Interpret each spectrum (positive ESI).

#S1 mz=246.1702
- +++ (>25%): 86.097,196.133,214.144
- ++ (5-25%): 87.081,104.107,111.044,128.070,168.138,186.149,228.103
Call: Ion formula C12H24NO4+; adduct and structure open. Confidence 1.00. RT = 251 s.
Annotated peaks: 86.097 C5H12N+; 87.081 C5H11O+; 104.107 C5H14NO+; 111.044 C6H7O2+; 128.070 C6H10NO2+; 168.138 C10H18NO+ (loss of C2H6O3); 186.149 C10H20NO2+ (loss of C2H4O2); 196.133 C11H18NO2+ (loss of CH6O2); 214.144 C11H20NO3+ (loss of CH4O)

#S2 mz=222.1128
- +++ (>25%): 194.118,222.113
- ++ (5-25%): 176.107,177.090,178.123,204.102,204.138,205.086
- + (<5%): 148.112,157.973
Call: Ion formula C12H16NO3+; adduct and structure open. Confidence 1.00. RT = 250 s.
Annotated peaks: 148.112 C10H14N+ (loss of C2H2O3); 176.107 C11H14NO+ (loss of CH2O2); 177.090 C11H13O2+ (loss of CH3NO); 178.123 C11H16NO+ (loss of CO2); 194.118 C11H16NO2+ (loss of CO); 204.102 C12H14NO2+ (loss of H2O); 205.086 C12H13O3+ (loss of NH3); 222.113 C12H16NO3+ (precursor)

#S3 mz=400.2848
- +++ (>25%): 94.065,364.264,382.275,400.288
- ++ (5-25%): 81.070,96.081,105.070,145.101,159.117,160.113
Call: No annotation. RT = 253 s

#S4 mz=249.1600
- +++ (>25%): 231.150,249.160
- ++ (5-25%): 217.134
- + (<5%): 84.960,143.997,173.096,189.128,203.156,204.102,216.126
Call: Ion formula probably C14H21N2O2+. Confidence 0.79. RT = 256 s.
Annotated peaks: 173.096 C12H13O+ (loss of C2H8N2O); 189.128 C13H17O+ (loss of CH4N2O); 204.102 C12H14NO2+ (loss of C2H7N); 217.134 C13H17N2O+ (loss of CH4O); 231.150 C14H19N2O+ (loss of H2O); 249.160 C14H21N2O2+ (precursor)

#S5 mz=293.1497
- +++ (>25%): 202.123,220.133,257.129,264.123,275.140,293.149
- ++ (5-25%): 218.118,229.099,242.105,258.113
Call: Ion C15H21N2O4+, likely [M+H]+ of C15H20N2O4; structure open. Confidence 0.85. RT = 256 s.
Annotated peaks: 202.123 C13H16NO+ (loss of C2H5NO3); 218.118 C13H16NO2+ (loss of C2H5NO2); 220.133 C13H18NO2+ (loss of C2H3NO2); 242.105 C14H14N2O2+•; 257.129 C15H17N2O2+ (loss of 2 H2O); 258.113 C15H16NO3+ (loss of H2O + NH3); 264.123 C14H18NO4+ (loss of CH3N); 275.140 C15H19N2O3+ (loss of H2O); 293.149 C15H21N2O4+ (precursor)

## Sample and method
Source given for the study: environmental samples
MS platform: Q Exactive
Method: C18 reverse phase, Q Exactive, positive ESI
Extract: solid phase extraction (PPL), methanol
Material: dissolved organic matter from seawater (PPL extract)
Project: Lab ETNP 2017 and 2018
